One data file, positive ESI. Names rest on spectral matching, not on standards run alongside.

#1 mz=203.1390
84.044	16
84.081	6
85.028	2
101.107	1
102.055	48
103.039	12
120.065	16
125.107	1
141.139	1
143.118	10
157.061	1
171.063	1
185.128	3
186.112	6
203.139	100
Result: The ion is C9H19N2O3+. Elutes at 0.3 min.
Peaks:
84.044: C4H6NO+ (C5H13NO2 lost)
84.081: C5H10N+ (C4H9NO3 lost)
85.028: C4H5O2+ (C5H14N2O lost)
102.055: C4H8NO2+ (C5H11NO lost)
103.039: C4H7O3+ (C5H12N2 lost)
120.065: C4H10NO3+ (C5H9N lost)
143.118: C7H15N2O+ (C2H4O2 lost)
185.128: C9H17N2O2+ (H2O lost)
186.112: C9H16NO3+ (NH3 lost)
203.139: C9H19N2O3+ precursor

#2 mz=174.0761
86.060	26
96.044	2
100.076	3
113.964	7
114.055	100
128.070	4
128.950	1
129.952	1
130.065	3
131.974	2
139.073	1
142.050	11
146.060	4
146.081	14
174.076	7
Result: The ion is C7H12NO4+. Likely class: Carboxylic acids and derivatives. Elutes at 0.4 min.
Peaks:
86.060: C4H8NO+ (C3H4O3 lost)
114.055: C5H8NO2+ (C2H4O2 lost)
142.050: C6H8NO3+ (CH4O lost)
146.081: C6H12NO3+ (CO lost)
174.076: C7H12NO4+ precursor

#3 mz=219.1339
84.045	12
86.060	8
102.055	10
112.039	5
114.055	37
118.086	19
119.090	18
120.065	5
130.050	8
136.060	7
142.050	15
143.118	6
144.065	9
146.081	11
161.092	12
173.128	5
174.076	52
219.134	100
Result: The ion is C9H19N2O4+. Elutes at 0.4 min.
Peaks:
84.045: C4H6NO+ (C5H13NO3 lost)
86.060: C4H8NO+ (C5H11NO3 lost)
102.055: C4H8NO2+ (C5H11NO2 lost)
112.039: C5H6NO2+ (C4H13NO2 lost)
114.055: C5H8NO2+ (C4H11NO2 lost)
118.086: C5H12NO2+ (C4H7NO2 lost)
120.065: C4H10NO3+ (C5H9NO lost)
130.050: C5H8NO3+ (C4H11NO lost)
136.060: C4H10NO4+ (C5H9N lost)
142.050: C6H8NO3+ (C3H11NO lost)
143.118: C7H15N2O+ (C2H4O3 lost)
144.065: C6H10NO3+ (C3H9NO lost)
146.081: C6H12NO3+ (C3H7NO lost)
161.092: C6H13N2O3+ (C3H6O lost)
173.128: C8H17N2O2+ (CH2O2 lost)
174.076: C7H12NO4+ (C2H7N lost)
219.134: C9H19N2O4+ precursor

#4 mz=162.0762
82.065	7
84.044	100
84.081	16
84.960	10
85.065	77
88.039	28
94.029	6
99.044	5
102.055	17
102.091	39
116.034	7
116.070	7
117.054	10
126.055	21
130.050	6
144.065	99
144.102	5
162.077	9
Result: The ion is C6H12NO4+. Elutes at 0.4 min.
Peaks:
82.065: C5H8N+ (CH4O4 lost)
84.044: C4H6NO+ (C2H6O3 lost)
84.081: C5H10N+ (CH2O4 lost)
85.065: C5H9O+ (CH3NO3 lost)
88.039: C3H6NO2+ (C3H6O2 lost)
94.029: C5H4NO+ (CH8O3 lost)
99.044: C5H7O2+ (CH5NO2 lost)
102.055: C4H8NO2+ (C2H4O2 lost)
116.034: C4H6NO3+ (C2H6O lost)
116.070: C5H10NO2+ (CH2O2 lost)
117.054: C5H9O3+ (CH3NO lost)
126.055: C6H8NO2+ (2 H2O lost)
130.050: C5H8NO3+ (CH4O lost)
144.065: C6H10NO3+ (H2O lost)
162.077: C6H12NO4+ precursor

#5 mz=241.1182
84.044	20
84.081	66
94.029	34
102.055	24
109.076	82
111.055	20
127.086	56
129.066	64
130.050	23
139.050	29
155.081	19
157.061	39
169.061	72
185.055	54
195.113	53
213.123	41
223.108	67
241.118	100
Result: The ion is C11H17N2O4+. Elutes at 0.4 min.
Peaks:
84.044: C4H6NO+ (C7H11NO3 lost)
84.081: C5H10N+ (C6H7NO4 lost)
94.029: C5H4NO+ (C6H13NO3 lost)
102.055: C4H8NO2+ (C7H9NO2 lost)
109.076: C6H9N2+ (C5H8O4 lost)
111.055: C5H7N2O+ (C6H10O3 lost)
127.086: C6H11N2O+ (C5H6O3 lost)
129.066: C5H9N2O2+ (C6H8O2 lost)
130.050: C5H8NO3+ (C6H9NO lost)
139.050: C6H7N2O2+ (C5H10O2 lost)
155.081: C7H11N2O2+ (C4H6O2 lost)
157.061: C6H9N2O3+ (C5H8O lost)
169.061: C7H9N2O3+ (C4H8O lost)
185.055: C7H9N2O4+ (C4H8 lost)
195.113: C10H15N2O2+ (CH2O2 lost)
213.123: C10H17N2O3+ (CO lost)
223.108: C11H15N2O3+ (H2O lost)
241.118: C11H17N2O4+ precursor

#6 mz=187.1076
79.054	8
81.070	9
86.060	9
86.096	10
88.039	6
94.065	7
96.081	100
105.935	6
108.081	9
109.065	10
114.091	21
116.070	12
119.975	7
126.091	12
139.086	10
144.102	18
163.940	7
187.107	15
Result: The ion is C8H15N2O3+. Elutes at 0.4 min.
Peaks:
79.054: C6H7+ (C2H8N2O3 lost)
81.070: C6H9+ (C2H6N2O3 lost)
86.060: C4H8NO+ (C4H7NO2 lost)
86.096: C5H12N+ (C3H3NO3 lost)
88.039: C3H6NO2+ (C5H9NO lost)
94.065: C6H8N+ (C2H7NO3 lost)
96.081: C6H10N+ (C2H5NO3 lost)
108.081: C7H10N+ (CH5NO3 lost)
109.065: C7H9O+ (CH6N2O2 lost)
114.091: C6H12NO+ (C2H3NO2 lost)
116.070: C5H10NO2+ (C3H5NO lost)
126.091: C7H12NO+ (CH3NO2 lost)
139.086: C7H11N2O+ (CH4O2 lost)
144.102: C7H14NO2+ (HNCO lost)
187.107: C8H15N2O3+ precursor

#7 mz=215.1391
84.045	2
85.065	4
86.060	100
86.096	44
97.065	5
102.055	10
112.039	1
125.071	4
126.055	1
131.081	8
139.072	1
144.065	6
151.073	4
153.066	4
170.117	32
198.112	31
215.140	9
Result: C10H19N2O3+; most likely C10H18N2O3 as [M+H]+. No structure assigned. Elutes at 0.5 min.
Peaks:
86.060: C4H8NO+ (C6H11NO2 lost)
86.096: C5H12N+ (C5H7NO3 lost)
97.065: C6H9O+ (C4H10N2O2 lost)
102.055: C4H8NO2+ (C6H11NO lost)
131.081: C5H11N2O2+ (C5H8O lost)
144.065: C6H10NO3+ (C4H9N lost)
153.066: C7H9N2O2+ (C3H10O lost)
170.117: C9H16NO2+ (CH3NO lost)
198.112: C10H16NO3+ (NH3 lost)
215.140: C10H19N2O3+ precursor

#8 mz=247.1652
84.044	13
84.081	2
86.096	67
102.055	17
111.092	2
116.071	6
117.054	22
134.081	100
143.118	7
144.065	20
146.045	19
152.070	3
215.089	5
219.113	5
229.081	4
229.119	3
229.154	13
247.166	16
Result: C11H23N2O4+; most likely C11H22N2O4 as [M+H]+. No structure assigned. Elutes at 0.5 min.
Peaks:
84.044: C4H6NO+ (C7H17NO3 lost)
86.096: C5H12N+ (C6H11NO4 lost)
102.055: C4H8NO2+ (C7H15NO2 lost)
116.071: C5H10NO2+ (C6H13NO2 lost)
117.054: C5H9O3+ (C6H14N2O lost)
134.081: C5H12NO3+ (C6H11NO lost)
143.118: C7H15N2O+ (C4H8O3 lost)
144.065: C6H10NO3+ (C5H13NO lost)
146.045: C5H8NO4+ (C6H15N lost)
229.154: C11H21N2O3+ (H2O lost)
247.166: C11H23N2O4+ precursor
Candidates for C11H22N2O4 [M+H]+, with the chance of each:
4-[(2-amino-4-methylpentanoyl)amino]-3-methoxybutanoic acid, COC(CNC(=O)C(N)CC(C)C)CC(=O)O 0.11
COC(=O)CC(O)CNC(=O)C(N)CC(C)C (in silico) 0.04
something else 0.85

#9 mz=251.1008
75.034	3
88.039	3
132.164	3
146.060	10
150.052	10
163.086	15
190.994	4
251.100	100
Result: C10H16N2NaO4+; most likely C10H16N2O4 as [M+Na]+. No structure assigned. Likely class: Carboxylic acids and derivatives. This ion alone may not settle the call. Elutes at 0.7 min.
Peaks:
88.039: C3H6NO2+ (C7H10NNaO2 lost)
146.060: C9H8NO+ (CH8NNaO3 lost)
150.052: C6H9NNaO2+ (C4H7NO2 lost)
163.086: C9H11N2O+ (CH5NaO3 lost)
251.100: C10H16N2NaO4+ precursor

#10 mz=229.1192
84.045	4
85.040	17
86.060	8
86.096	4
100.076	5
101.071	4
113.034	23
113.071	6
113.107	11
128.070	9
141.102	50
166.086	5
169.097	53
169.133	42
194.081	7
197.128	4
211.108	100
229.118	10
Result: C10H17N2O4+; most likely C10H16N2O4 as [M+H]+. No structure assigned. Elutes at 0.7 min.
Peaks:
85.040: C3H5N2O+ (C7H12O3 lost)
86.060: C4H8NO+ (C6H9NO3 lost)
86.096: C5H12N+ (C5H5NO4 lost)
100.076: C5H10NO+ (C5H7NO3 lost)
113.034: C4H5N2O2+ (C6H12O2 lost)
113.071: C5H9N2O+ (C5H8O3 lost)
113.107: C6H13N2+ (C4H4O4 lost)
128.070: C6H10NO2+ (C4H7NO2 lost)
141.102: C7H13N2O+ (C3H4O3 lost)
166.086: C9H12NO2+ (CH5NO2 lost)
169.097: C8H13N2O2+ (C2H4O2 lost)
194.081: C10H12NO3+ (H2O + NH3 lost)
211.108: C10H15N2O3+ (H2O lost)
229.118: C10H17N2O4+ precursor
Candidates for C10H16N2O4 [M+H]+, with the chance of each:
CC(C)CC1NC(=O)C(CC(=O)O)NC1=O 0.20
2-(5-butan-2-yl-3,6-dioxopiperazin-2-yl)acetic acid, CCC(C)C1NC(=O)C(CC(=O)O)NC1=O (in silico) 0.04
something else 0.76

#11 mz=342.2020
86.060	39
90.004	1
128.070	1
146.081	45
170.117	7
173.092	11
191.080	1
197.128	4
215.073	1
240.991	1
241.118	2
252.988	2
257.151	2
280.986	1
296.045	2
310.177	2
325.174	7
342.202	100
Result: C16H28N3O5+; most likely C16H27N3O5 as [M+H]+. No structure assigned. Elutes at 0.7 min.
Peaks:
86.060: C4H8NO+
146.081: C6H12NO3+ (C10H16N2O2 lost)
170.117: C9H16NO2+ (C7H12N2O3 lost)
173.092: C7H13N2O3+ (C9H15NO2 lost)
197.128: C10H17N2O2+ (C6H11NO3 lost)
241.118: C11H17N2O4+ (C5H11NO lost)
310.177: C15H24N3O4+ (CH4O lost)
325.174: C16H25N2O5+ (NH3 lost)
342.202: C16H28N3O5+ precursor

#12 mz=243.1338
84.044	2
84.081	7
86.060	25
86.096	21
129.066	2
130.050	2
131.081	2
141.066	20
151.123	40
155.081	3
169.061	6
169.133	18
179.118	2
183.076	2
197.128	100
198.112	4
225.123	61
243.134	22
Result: C11H19N2O4+; most likely C11H18N2O4 as [M+H]+. No structure assigned. Elutes at 0.7 min.
Peaks:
84.081: C5H10N+ (C6H9NO4 lost)
86.060: C4H8NO+ (C7H11NO3 lost)
86.096: C5H12N+ (C6H7NO4 lost)
141.066: C6H9N2O2+ (C5H10O2 lost)
151.123: C9H15N2+ (C2H4O4 lost)
169.061: C7H9N2O3+ (C4H10O lost)
169.133: C9H17N2O+ (C2H2O3 lost)
197.128: C10H17N2O2+ (CH2O2 lost)
225.123: C11H17N2O3+ (H2O lost)
243.134: C11H19N2O4+ precursor
Candidates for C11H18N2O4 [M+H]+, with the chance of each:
CC(C)CC1NC(=O)C2(O)CC(O)CN2C1=O 0.06
CC(C)CC1NC(=O)C(CCC(=O)O)NC1=O 0.04
something else 0.90

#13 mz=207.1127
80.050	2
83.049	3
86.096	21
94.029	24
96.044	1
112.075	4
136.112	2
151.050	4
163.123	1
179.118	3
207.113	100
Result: The ion is C11H15N2O2+. Elutes at 0.7 min.
Peaks:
80.050: C5H6N+ (C6H9NO2 lost)
83.049: C5H7O+ (C6H8N2O lost)
86.096: C5H12N+ (C6H3NO2 lost)
94.029: C5H4NO+ (C6H11NO lost)
112.075: C6H10NO+ (C5H5NO lost)
136.112: C9H14N+ (C2HNO2 lost)
151.050: C7H7N2O2+ (C4H8 lost)
179.118: C10H15N2O+ (CO lost)
207.113: C11H15N2O2+ precursor

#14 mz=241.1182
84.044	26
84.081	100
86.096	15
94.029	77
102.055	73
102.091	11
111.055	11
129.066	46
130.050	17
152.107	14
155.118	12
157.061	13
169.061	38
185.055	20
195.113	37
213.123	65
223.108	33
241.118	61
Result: The ion is C11H17N2O4+. Elutes at 0.8 min.
Peaks:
84.044: C4H6NO+ (C7H11NO3 lost)
84.081: C5H10N+ (C6H7NO4 lost)
86.096: C5H12N+ (C6H5NO4 lost)
94.029: C5H4NO+ (C6H13NO3 lost)
102.055: C4H8NO2+ (C7H9NO2 lost)
102.091: C5H12NO+ (C6H5NO3 lost)
111.055: C5H7N2O+ (C6H10O3 lost)
129.066: C5H9N2O2+ (C6H8O2 lost)
130.050: C5H8NO3+ (C6H9NO lost)
152.107: C9H14NO+ (C2H3NO3 lost)
155.118: C8H15N2O+ (C3H2O3 lost)
157.061: C6H9N2O3+ (C5H8O lost)
169.061: C7H9N2O3+ (C4H8O lost)
185.055: C7H9N2O4+ (C4H8 lost)
195.113: C10H15N2O2+ (CH2O2 lost)
213.123: C10H17N2O3+ (CO lost)
223.108: C11H15N2O3+ (H2O lost)
241.118: C11H17N2O4+ precursor

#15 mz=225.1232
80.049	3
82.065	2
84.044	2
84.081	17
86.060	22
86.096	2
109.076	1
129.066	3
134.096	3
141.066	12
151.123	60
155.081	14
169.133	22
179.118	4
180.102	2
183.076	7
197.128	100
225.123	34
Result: C11H17N2O3+; most likely C11H16N2O3 as [M+H]+. No structure assigned. Elutes at 0.8 min.
Peaks:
84.081: C5H10N+ (C6H7NO3 lost)
86.060: C4H8NO+ (C7H9NO2 lost)
141.066: C6H9N2O2+ (C5H8O lost)
151.123: C9H15N2+ (C2H2O3 lost)
155.081: C7H11N2O2+ (C4H6O lost)
169.133: C9H17N2O+ (C2O2 lost)
183.076: C8H11N2O3+ (C3H6 lost)
197.128: C10H17N2O2+ (CO lost)
225.123: C11H17N2O3+ precursor
Candidates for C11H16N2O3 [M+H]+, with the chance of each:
CC(C)C=C1NC(=O)C2CC(O)CN2C1=O (in silico) 0.16
something else 0.84

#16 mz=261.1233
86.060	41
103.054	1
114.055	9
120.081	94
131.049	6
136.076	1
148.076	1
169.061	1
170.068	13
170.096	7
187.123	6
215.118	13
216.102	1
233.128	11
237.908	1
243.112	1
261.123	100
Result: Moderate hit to cyclo(-L-Phe-D-6-Hyp), O=C1C(Cc2ccccc2)NC(=O)C2(O)CCCN12; C14H16N2O3 as [M+H]+. The formula is firmer than the structure. The spectrum does not separate it from cyclo(Phe-4-Hyp) (O=C1NC(Cc2ccccc2)C(=O)N2CC(O)CC12). Elutes at 0.9 min.
Peaks:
86.060: C4H8NO+ (C10H9NO2 lost)
103.054: C8H7+ (C6H10N2O3 lost)
114.055: C5H8NO2+ (C9H9NO lost)
120.081: C8H10N+ (C6H7NO3 lost)
131.049: C9H7O+ (C5H10N2O2 lost)
148.076: C9H10NO+ (C5H7NO2 lost)
170.096: C12H12N+ (C2H5NO3 lost)
187.123: C12H15N2+ (C2H2O3 lost)
215.118: C13H15N2O+ (CH2O2 lost)
261.123: C14H17N2O3+ precursor

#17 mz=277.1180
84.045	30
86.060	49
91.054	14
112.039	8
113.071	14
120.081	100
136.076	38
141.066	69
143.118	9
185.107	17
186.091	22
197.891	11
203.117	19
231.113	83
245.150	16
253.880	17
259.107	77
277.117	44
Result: C14H17N2O4+; most likely C14H16N2O4 as [M+H]+. No structure assigned. Likely class: Carboxylic acids and derivatives. Elutes at 0.9 min.
Peaks:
84.045: C4H6NO+ (C10H11NO3 lost)
86.060: C4H8NO+ (C10H9NO3 lost)
91.054: C7H7+ (C7H10N2O4 lost)
112.039: C5H6NO2+ (C9H11NO2 lost)
113.071: C5H9N2O+ (C9H8O3 lost)
120.081: C8H10N+ (C6H7NO4 lost)
136.076: C8H10NO+ (C6H7NO3 lost)
141.066: C6H9N2O2+ (C8H8O2 lost)
185.107: C12H13N2+ (C2H4O4 lost)
186.091: C12H12NO+ (C2H5NO3 lost)
203.117: C12H15N2O+ (C2H2O3 lost)
231.113: C13H15N2O2+ (CH2O2 lost)
259.107: C14H15N2O3+ (H2O lost)
277.117: C14H17N2O4+ precursor

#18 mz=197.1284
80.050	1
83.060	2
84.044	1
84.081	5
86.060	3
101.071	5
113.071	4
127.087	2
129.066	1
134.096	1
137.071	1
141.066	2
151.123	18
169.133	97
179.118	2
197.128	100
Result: The ion is C10H17N2O2+. Possibly formed in the source. Elutes at 1.0 min.
Peaks:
84.081: C5H10N+ (C5H7NO2 lost)
101.071: C4H9N2O+ (C6H8O lost)
113.071: C5H9N2O+ (C5H8O lost)
151.123: C9H15N2+ (CH2O2 lost)
169.133: C9H17N2O+ (CO lost)
197.128: C10H17N2O2+ precursor

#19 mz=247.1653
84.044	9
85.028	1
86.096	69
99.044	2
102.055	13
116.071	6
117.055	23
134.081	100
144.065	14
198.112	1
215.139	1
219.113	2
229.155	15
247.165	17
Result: C11H23N2O4+; most likely C11H22N2O4 as [M+H]+. No structure assigned. Elutes at 1.0 min.
Peaks:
84.044: C4H6NO+ (C7H17NO3 lost)
86.096: C5H12N+ (C6H11NO4 lost)
102.055: C4H8NO2+ (C7H15NO2 lost)
116.071: C5H10NO2+ (C6H13NO2 lost)
117.055: C5H9O3+ (C6H14N2O lost)
134.081: C5H12NO3+ (C6H11NO lost)
144.065: C6H10NO3+ (C5H13NO lost)
229.155: C11H21N2O3+ (H2O lost)
247.165: C11H23N2O4+ precursor
Candidates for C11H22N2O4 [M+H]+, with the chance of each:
4-[(2-amino-4-methylpentanoyl)amino]-3-methoxybutanoic acid, COC(CNC(=O)C(N)CC(C)C)CC(=O)O 0.11
COC(=O)CC(O)CNC(=O)C(N)CC(C)C (in silico) 0.04
something else 0.85

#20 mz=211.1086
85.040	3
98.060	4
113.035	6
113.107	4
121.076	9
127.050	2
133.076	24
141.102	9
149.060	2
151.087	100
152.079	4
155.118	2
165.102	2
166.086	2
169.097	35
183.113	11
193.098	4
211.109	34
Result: C10H15N2O3+; most likely C10H14N2O3 as [M+H]+. No structure assigned. Elutes at 1.0 min.
Peaks:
113.035: C4H5N2O2+ (C6H10O lost)
121.076: C7H9N2+ (C3H6O3 lost)
133.076: C8H9N2+ (C2H6O3 lost)
141.102: C7H13N2O+ (C3H2O2 lost)
151.087: C8H11N2O+ (C2H4O2 lost)
169.097: C8H13N2O2+ (C2H2O lost)
183.113: C9H15N2O2+ (CO lost)
193.098: C10H13N2O2+ (H2O lost)
211.109: C10H15N2O3+ precursor

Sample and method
Mass spectrometer: Q Exactive
Sample: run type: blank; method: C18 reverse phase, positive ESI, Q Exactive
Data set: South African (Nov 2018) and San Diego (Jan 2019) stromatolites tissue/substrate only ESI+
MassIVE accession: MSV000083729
